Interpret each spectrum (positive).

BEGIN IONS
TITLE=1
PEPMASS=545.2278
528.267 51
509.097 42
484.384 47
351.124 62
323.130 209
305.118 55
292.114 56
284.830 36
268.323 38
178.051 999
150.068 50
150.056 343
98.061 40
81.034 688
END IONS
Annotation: Unknown. It comes off at 9.5 min.

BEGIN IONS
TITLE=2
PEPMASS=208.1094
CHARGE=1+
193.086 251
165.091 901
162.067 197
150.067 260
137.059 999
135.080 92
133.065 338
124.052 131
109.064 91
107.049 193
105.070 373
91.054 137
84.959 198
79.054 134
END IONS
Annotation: Tentative: alpha-Asarone (C12H16O3, [M]+), CC=Cc1cc(OC)c(OC)cc1OC, or a close isomer. Compound class: Phenol ethers. It comes off at 9.5 min.
Peaks:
193.086 C11H13O3+ (loss of CH3)
165.091 C10H13O2+ (loss of C2H3O)
162.067 C10H10O2+•
150.067 C9H10O2+•
137.059 C8H9O2+ (loss of C4H7O)
135.080 C9H11O+ (loss of C3H5O2)
133.065 C9H9O+ (loss of C3H7O2)
124.052 C7H8O2+•
109.064 C7H9O+ (loss of C5H7O2)
107.049 C7H7O+ (loss of C5H9O2)
105.070 C8H9+ (loss of C4H7O3)
91.054 C7H7+ (loss of C5H9O3)
79.054 C6H7+ (loss of C6H9O3)

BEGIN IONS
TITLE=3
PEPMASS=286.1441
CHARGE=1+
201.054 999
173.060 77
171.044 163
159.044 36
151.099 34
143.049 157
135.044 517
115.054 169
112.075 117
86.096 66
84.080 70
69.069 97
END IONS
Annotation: Neutral formula C17H19NO3 ([M+H]+); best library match Piperine, SMILES C1CCN(C(=O)C=CC=Cc2ccc3c(c2)OCO3)CC1. It comes off at 9.5 min.
Peaks:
201.054 C12H9O3+ (loss of C5H11N)
173.060 C11H9O2+ (loss of C6H11NO)
171.044 C11H7O2+ (loss of C6H13NO)
159.044 C10H7O2+ (loss of C7H13NO)
143.049 C10H7O+ (loss of C7H13NO2)
135.044 C8H7O2+ (loss of C9H13NO)
115.054 C9H7+ (loss of C8H13NO3)
112.075 C6H10NO+ (loss of C11H10O2)
86.096 C5H12N+
84.080 C5H10N+ tetrahydropyridinium (piperidine type)
69.069 C5H9+

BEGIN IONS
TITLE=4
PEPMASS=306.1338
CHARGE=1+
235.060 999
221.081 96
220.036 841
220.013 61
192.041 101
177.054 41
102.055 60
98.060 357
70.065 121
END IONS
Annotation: The ion is C16H20NO5+. It comes off at 9.5 min.
Peaks:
235.060 C12H11O5+ (loss of C4H9N)
221.081 C12H13O4+ (loss of C4H7NO)
220.036 C11H8O5+•
192.041 C10H8O4+•
177.054 C10H9O3+ (loss of C6H11NO2)
102.055 C4H8NO2+
98.060 C5H8NO+
70.065 C4H8N+

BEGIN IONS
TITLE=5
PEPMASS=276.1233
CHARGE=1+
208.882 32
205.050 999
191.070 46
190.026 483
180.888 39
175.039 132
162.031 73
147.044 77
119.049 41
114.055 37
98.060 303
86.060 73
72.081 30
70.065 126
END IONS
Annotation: The ion is C15H18NO4+. It comes off at 9.6 min.
Peaks:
205.050 C11H9O4+ (loss of C4H9N)
191.070 C11H11O3+ (loss of C4H7NO)
190.026 C10H6O4+•
175.039 C10H7O3+ (loss of C5H11NO)
147.044 C9H7O2+ (loss of C6H11NO2)
119.049 C8H7O+ (loss of C7H11NO3)
98.060 C5H8NO+ (loss of C10H10O3)
86.060 C4H8NO+ (loss of C11H10O3)
70.065 C4H8N+

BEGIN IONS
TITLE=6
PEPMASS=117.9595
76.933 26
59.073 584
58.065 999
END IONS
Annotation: Unknown. It comes off at 9.6 min.

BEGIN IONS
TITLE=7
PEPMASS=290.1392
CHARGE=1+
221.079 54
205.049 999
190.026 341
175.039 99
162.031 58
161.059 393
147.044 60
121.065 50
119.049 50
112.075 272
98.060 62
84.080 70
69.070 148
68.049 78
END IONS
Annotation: The ion is C16H20NO4+. It comes off at 9.6 min.
Peaks:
205.049 C11H9O4+ (loss of C5H11N)
190.026 C10H6O4+•
175.039 C10H7O3+ (loss of C6H13NO)
161.059 C10H9O2+ (loss of C6H11NO2)
147.044 C9H7O2+ (loss of C7H13NO2)
121.065 C8H9O+ (loss of C8H11NO3)
119.049 C8H7O+ (loss of C8H13NO3)
112.075 C6H10NO+ (loss of C10H10O3)
98.060 C5H8NO+ (loss of C11H12O3)
84.080 C5H10N+
69.070 C5H9+
68.049 C4H6N+

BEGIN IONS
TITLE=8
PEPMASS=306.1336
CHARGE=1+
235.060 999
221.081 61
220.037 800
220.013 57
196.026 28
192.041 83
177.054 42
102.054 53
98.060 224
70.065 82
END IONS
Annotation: The ion is C16H20NO5+. It comes off at 9.7 min.
Peaks:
235.060 C12H11O5+ (loss of C4H9N)
221.081 C12H13O4+ (loss of C4H7NO)
220.037 C11H8O5+•
177.054 C10H9O3+ (loss of C6H11NO2)
102.054 C4H8NO2+
98.060 C5H8NO+
70.065 C4H8N+

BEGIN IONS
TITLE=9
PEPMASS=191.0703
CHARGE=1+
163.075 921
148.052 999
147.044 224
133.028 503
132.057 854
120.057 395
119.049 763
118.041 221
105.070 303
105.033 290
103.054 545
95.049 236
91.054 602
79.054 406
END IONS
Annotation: The ion is C11H11O3+. Class: Cinnamic acids and derivatives. It comes off at 9.7 min.
Peaks:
163.075 C10H11O2+ (loss of CO)
148.052 C9H8O2+•
147.044 C9H7O2+ (loss of C2H4O)
133.028 C8H5O2+ (loss of C3H6O)
132.057 C9H8O+•
120.057 C8H8O+•
119.049 C8H7O+ (loss of C3H4O2)
118.041 C8H6O+•
105.070 C8H9+ (loss of C3H2O3)
105.033 C7H5O+ (loss of C4H6O2)
103.054 C8H7+ (loss of C3H4O3)
95.049 C6H7O+ (loss of C5H4O2)
91.054 C7H7+ (loss of C4H4O3)
79.054 C6H7+ (loss of C5H4O3)

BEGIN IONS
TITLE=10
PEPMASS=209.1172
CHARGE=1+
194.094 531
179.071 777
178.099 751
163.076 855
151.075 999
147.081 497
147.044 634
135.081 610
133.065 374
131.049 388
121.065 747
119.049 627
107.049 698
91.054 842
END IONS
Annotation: The ion is C12H17O3+. It comes off at 9.7 min.
Peaks:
194.094 C11H14O3+•
179.071 C10H11O3+ (loss of C2H6)
178.099 C11H14O2+•
163.076 C10H11O2+ (loss of C2H6O)
151.075 C9H11O2+ (loss of C3H6O)
147.081 C10H11O+ (loss of C2H6O2)
147.044 C9H7O2+ (loss of C3H10O)
135.081 C9H11O+ (loss of C3H6O2)
133.065 C9H9O+ (loss of C3H8O2)
131.049 C9H7O+ (loss of C3H10O2)
121.065 C8H9O+ (loss of C4H8O2)
119.049 C8H7O+ (loss of C4H10O2)
107.049 C7H7O+ (loss of C5H10O2)
91.054 C7H7+ (loss of C5H10O3)

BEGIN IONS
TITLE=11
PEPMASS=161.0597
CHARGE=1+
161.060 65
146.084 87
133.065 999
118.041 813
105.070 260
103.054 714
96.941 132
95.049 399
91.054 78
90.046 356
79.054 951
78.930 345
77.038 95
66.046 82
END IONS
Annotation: The ion is C10H9O2+. Class: Cinnamic acids and derivatives. It comes off at 9.7 min.
Peaks:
161.060 precursor
133.065 C9H9O+ (loss of CO)
118.041 C8H6O+•
105.070 C8H9+ (loss of C2O2)
103.054 C8H7+ (loss of C2H2O2)
95.049 C6H7O+ (loss of C4H2O)
91.054 C7H7+ (loss of C3H2O2)
90.046 C7H6+•
79.054 C6H7+ (loss of C4H2O2)
77.038 C6H5+ (loss of C4H4O2)

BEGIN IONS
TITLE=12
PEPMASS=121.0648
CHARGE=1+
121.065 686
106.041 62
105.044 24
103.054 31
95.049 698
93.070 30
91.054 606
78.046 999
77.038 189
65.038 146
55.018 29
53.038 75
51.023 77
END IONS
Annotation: The ion is C8H9O+. Co-elutes with scan 10, which gives this ion as a fragment: possibly formed in the source. It comes off at 9.7 min.
Peaks:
121.065 precursor
95.049 C6H7O+ (loss of C2H2)
91.054 C7H7+ (loss of CH2O)
78.046 C6H6+•
77.038 C6H5+ (loss of C2H4O)
65.038 C5H5+ (loss of C3H4O)
53.038 C4H5+ (loss of C4H4O)
51.023 C4H3+ (loss of C4H6O)

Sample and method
Source: Piper
Acquired on: Orbitrap ID-X
Preparation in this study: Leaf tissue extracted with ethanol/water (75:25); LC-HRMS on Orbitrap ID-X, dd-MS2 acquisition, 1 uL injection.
Material: leaf
Method: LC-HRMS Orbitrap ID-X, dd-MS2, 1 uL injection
Extract: ethanol/water 75:25
Study: Piper Plants LC-HRMS Screening
Repository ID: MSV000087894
